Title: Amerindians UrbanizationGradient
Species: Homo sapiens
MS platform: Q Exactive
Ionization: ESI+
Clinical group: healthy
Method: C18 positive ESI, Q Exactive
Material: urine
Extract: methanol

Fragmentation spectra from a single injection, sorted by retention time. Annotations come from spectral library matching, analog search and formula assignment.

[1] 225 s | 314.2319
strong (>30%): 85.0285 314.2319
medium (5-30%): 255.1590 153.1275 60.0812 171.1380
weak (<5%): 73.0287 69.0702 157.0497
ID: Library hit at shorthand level: CAR 10:1 | C17H32NO4 | [M]+. The chain is known only by its carbons and double bonds.
Annotated peaks: 314.2319: C17H32NO4+ (precursor); 255.1590: C14H23O4+ (loss of C3H9N); 153.1275: C10H17O+ (loss of C7H15NO3); 85.0285: C4H5O2+; 60.0812: C3H10N+

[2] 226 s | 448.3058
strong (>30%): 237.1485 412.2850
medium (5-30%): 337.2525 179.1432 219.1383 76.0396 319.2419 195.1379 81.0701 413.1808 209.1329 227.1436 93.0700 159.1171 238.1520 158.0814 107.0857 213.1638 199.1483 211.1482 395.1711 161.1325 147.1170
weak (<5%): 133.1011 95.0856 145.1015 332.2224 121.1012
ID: The ion is C26H42NO5+. (p = 1.00).
Annotated peaks: 412.2850: C26H38NO3+ (loss of 2 H2O); 337.2525: C24H33O+ (loss of C2H9NO4); 332.2224: C20H30NO3+ (loss of C6H12O2); 319.2419: C24H31+ (loss of C2H11NO5); 237.1485: C14H21O3+; 227.1436: C16H19O+; 219.1383: C14H19O2+; 213.1638: C16H21+; 211.1482: C16H19+; 209.1329: C16H17+; 199.1483: C15H19+; 195.1379: C12H19O2+; 179.1432: C12H19O+; 161.1325: C12H17+; 159.1171: C12H15+; 158.0814: C7H12NO3+; 147.1170: C11H15+; 145.1015: C11H13+; 133.1011: C10H13+; 121.1012: C9H13+; 107.0857: C8H11+; 95.0856: C7H11+; 93.0700: C7H9+; 81.0701: C6H9+; 76.0396: C2H6NO2+

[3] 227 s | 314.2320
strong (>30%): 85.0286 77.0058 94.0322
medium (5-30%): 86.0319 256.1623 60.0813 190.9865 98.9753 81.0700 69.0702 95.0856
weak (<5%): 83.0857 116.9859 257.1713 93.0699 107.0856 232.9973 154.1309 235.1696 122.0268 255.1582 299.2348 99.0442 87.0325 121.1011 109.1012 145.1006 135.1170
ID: [M+H]+ of CAR 10:1, C17H31NO4 (rule-based lipid annotation). Double-bond position and branching are not determined.
Annotated peaks: 107.0856: C8H11+; 95.0856: C7H11+; 93.0699: C7H9+; 85.0286: C4H5O2+; 83.0857: C6H11+; 81.0700: C6H9+; 69.0702: C5H9+; 60.0813: C3H10N+

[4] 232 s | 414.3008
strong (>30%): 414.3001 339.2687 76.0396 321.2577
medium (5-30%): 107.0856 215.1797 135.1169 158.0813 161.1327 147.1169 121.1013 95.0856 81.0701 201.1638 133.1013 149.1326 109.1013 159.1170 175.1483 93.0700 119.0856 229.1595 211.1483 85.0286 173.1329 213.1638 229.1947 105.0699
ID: The ion is C26H40NO3+. (p = 1.00).
Annotated peaks: 414.3001: C26H40NO3+ (precursor); 339.2687: C24H35O+ (loss of C2H5NO2); 321.2577: C24H33+ (loss of C2H7NO3); 229.1947: C17H25+ (loss of C9H15NO3); 229.1595: C16H21O+ (loss of C10H19NO2); 215.1797: C16H23+ (loss of C10H17NO3); 213.1638: C16H21+; 211.1483: C16H19+; 201.1638: C15H21+; 175.1483: C13H19+; 173.1329: C13H17+; 161.1327: C12H17+; 159.1170: C12H15+; 158.0813: C7H12NO3+; 149.1326: C11H17+; 147.1169: C11H15+; 135.1169: C10H15+; 133.1013: C10H13+; 121.1013: C9H13+; 119.0856: C9H11+; 109.1013: C8H13+; 107.0856: C8H11+; 105.0699: C8H9+; 95.0856: C7H11+; 93.0700: C7H9+; 85.0286: C4H5O2+; 81.0701: C6H9+; 76.0396: C2H6NO2+

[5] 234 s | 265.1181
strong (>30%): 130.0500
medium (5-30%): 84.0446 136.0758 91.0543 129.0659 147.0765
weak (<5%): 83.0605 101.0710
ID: Level 2: Phenylacetylglutamine | C13H16N2O4 | [M+H]+ | NC(=O)CCC(NC(=O)Cc1ccccc1)C(=O)O.
Annotated peaks: 147.0765: C5H11N2O3+ from *NC(CCC(N)=O)C(=O)O; 136.0758: C8H10NO+ from *NC(=O)Cc1ccccc1; 130.0500: C5H8NO3+ from *C(CCC(N)=O)C(=O)O; 129.0659: C5H9N2O2+ (loss of C8H8O2); 101.0710: C4H9N2O+ (loss of C9H8O3); 91.0543: C7H7+ benzyl/tropylium; 84.0446: C4H6NO+ (loss of C9H11NO3); 83.0605: C4H7N2+ (loss of C9H10O4)

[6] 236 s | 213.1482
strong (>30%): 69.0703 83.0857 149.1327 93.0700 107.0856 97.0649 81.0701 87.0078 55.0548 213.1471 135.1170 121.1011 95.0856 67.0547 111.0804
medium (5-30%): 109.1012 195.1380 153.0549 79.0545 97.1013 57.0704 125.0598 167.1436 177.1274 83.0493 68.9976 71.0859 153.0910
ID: The ion is C12H21O3+. (p = 1.00).
Annotated peaks: 213.1471: C12H21O3+ (precursor); 195.1380: C12H19O2+ (loss of H2O); 177.1274: C12H17O+ (loss of 2 H2O); 167.1436: C11H19O+ (loss of CH2O2); 153.0910: C9H13O2+ (loss of C3H8O); 149.1327: C11H17+ (loss of CH2O2 + H2O); 135.1170: C10H15+ (loss of C2H6O3); 125.0598: C7H9O2+ (loss of C5H12O); 121.1011: C9H13+ (loss of C3H8O3); 111.0804: C7H11O+ (loss of C5H10O2); 109.1012: C8H13+ (loss of C4H8O3); 107.0856: C8H11+ (loss of C4H10O3); 97.1013: C7H13+ (loss of C5H8O3); 97.0649: C6H9O+ (loss of C6H12O2); 95.0856: C7H11+ (loss of C5H10O3); 93.0700: C7H9+ (loss of C5H12O3); 87.0078: C3H3O3+ (loss of C9H18); 83.0857: C6H11+ (loss of C6H10O3); 83.0493: C5H7O+ (loss of C7H14O2); 81.0701: C6H9+ (loss of C6H12O3); 79.0545: C6H7+ (loss of C6H14O3); 71.0859: C5H11+ (loss of C7H10O3); 69.0703: C5H9+ (loss of C7H12O3); 68.9976: C3HO2+ (loss of C9H20O); 67.0547: C5H7+ (loss of C7H14O3); 57.0704: C4H9+ (loss of C8H12O3); 55.0548: C4H7+ (loss of C8H14O3)

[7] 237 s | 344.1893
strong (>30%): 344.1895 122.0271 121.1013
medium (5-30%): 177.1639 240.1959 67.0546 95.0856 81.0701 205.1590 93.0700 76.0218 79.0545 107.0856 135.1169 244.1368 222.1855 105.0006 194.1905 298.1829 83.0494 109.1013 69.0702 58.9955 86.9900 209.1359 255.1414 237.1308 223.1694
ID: The ion is C17H30NO4S+. Class: Carboxylic acids and derivatives. (p = 0.93).
Annotated peaks: 344.1895: C17H30NO4S+ (precursor); 298.1829: C16H28NO2S+ (loss of CH2O2); 255.1414: C14H23O2S+ (loss of C3H7NO2); 244.1368: C12H22NO2S+ (loss of C5H8O2); 240.1959: C14H26NO2+ (loss of C3H4O2S); 237.1308: C14H21OS+ (loss of C3H9NO3); 223.1694: C14H23O2+ (loss of C3H7NO2S); 222.1855: C14H24NO+ (loss of C3H6O3S); 209.1359: C13H21S+ (loss of C4H9NO4); 205.1590: C14H21O+ (loss of C3H9NO3S); 194.1905: C13H24N+ (loss of C4H6O4S); 177.1639: C13H21+ (loss of C4H9NO4S); 135.1169: C10H15+; 122.0271: C3H8NO2S+; 121.1013: C9H13+; 109.1013: C8H13+; 107.0856: C8H11+; 105.0006: C3H5O2S+; 95.0856: C7H11+; 93.0700: C7H9+; 86.9900: C3H3OS+; 83.0494: C5H7O+; 81.0701: C6H9+; 79.0545: C6H7+; 76.0218: C2H6NS+; 69.0702: C5H9+; 67.0546: C5H7+; 58.9955: C2H3S+

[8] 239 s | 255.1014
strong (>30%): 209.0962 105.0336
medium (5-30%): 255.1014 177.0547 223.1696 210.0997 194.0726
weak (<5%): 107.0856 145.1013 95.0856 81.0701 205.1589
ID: Level 3: C16H14O3 | [M+H]+ | Ketoprofen or isomer | CC(C(=O)O)c1cccc(C(=O)c2ccccc2)c1.
Annotated peaks: 255.1014: C16H15O3+ (precursor); 209.0962: C15H13O+ (loss of CH2O2); 177.0547: C10H9O3+ (loss of C6H6); 105.0336: C7H5O+ (loss of C9H10O2)

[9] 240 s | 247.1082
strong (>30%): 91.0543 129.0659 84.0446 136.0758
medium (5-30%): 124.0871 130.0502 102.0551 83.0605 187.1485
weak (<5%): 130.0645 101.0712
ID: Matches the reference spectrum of Antineoplaston A10. Formula C13H14N2O3, ion [M+H]+, structure O=C1CCC(NC(=O)Cc2ccccc2)C(=O)N1.
Annotated peaks: 136.0758: C8H10NO+ from *NC(=O)Cc1ccccc1; 129.0659: C5H9N2O2+ from *NC1CCC(=O)NC1=O; 101.0712: C4H9N2O+ (loss of C9H6O2); 91.0543: C7H7+ benzyl/tropylium; 84.0446: C4H6NO+ (loss of C9H9NO2); 83.0605: C4H7N2+ (loss of C9H8O3)

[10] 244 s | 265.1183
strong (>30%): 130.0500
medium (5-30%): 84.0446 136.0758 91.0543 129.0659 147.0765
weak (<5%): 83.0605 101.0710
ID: C13H16N2O4, seen as [M+H]+. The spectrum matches Phenylacetylglutamine, NC(=O)CCC(NC(=O)Cc1ccccc1)C(=O)O (MSI level 2). Isomers are not excluded.
Annotated peaks: 147.0765: C5H11N2O3+ from *NC(CCC(N)=O)C(=O)O; 136.0758: C8H10NO+ from *NC(=O)Cc1ccccc1; 130.0500: C5H8NO3+ from *C(CCC(N)=O)C(=O)O; 129.0659: C5H9N2O2+ (loss of C8H8O2); 101.0710: C4H9N2O+ (loss of C9H8O3); 91.0543: C7H7+ benzyl/tropylium; 84.0446: C4H6NO+ (loss of C9H11NO3); 83.0605: C4H7N2+ (loss of C9H10O4)

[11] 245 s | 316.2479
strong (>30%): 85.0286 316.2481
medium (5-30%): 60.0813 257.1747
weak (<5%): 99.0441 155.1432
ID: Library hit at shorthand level: CAR 10:0 | C17H33NO4 | [M+H]+. Branching and the place of the chain on the backbone are not determined.
Annotated peaks: 316.2481: C17H34NO4+ (precursor); 257.1747: C14H25O4+ (loss of C3H9N); 155.1432: C10H19O+ (loss of C7H15NO3); 85.0286: C4H5O2+; 60.0813: C3H10N+

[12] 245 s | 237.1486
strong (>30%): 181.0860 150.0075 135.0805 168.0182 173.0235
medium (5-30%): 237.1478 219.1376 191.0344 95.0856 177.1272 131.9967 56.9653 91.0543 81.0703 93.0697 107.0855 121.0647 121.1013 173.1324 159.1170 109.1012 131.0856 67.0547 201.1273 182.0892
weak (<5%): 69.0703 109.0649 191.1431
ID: The ion is C14H21O3+. (p = 1.00).
Annotated peaks: 237.1478: C14H21O3+ (precursor); 219.1376: C14H19O2+ (loss of H2O); 201.1273: C14H17O+ (loss of 2 H2O); 191.1431: C13H19O+ (loss of CH2O2); 181.0860: C10H13O3+ (loss of C4H8); 177.1272: C12H17O+ (loss of C2H4O2); 173.1324: C13H17+ (loss of CH2O2 + H2O); 159.1170: C12H15+ (loss of C2H6O3); 135.0805: C9H11O+ (loss of C5H10O2); 131.0856: C10H11+ (loss of C4H10O3); 121.1013: C9H13+ (loss of C5H8O3); 121.0647: C8H9O+ (loss of C6H12O2); 109.1012: C8H13+ (loss of C6H8O3); 109.0649: C7H9O+ (loss of C7H12O2); 107.0855: C8H11+ (loss of C6H10O3); 95.0856: C7H11+ (loss of C7H10O3); 93.0697: C7H9+ (loss of C7H12O3); 91.0543: C7H7+ (loss of C7H14O3); 81.0703: C6H9+ (loss of C8H12O3); 69.0703: C5H9+ (loss of C9H12O3); 67.0547: C5H7+ (loss of C9H14O3)
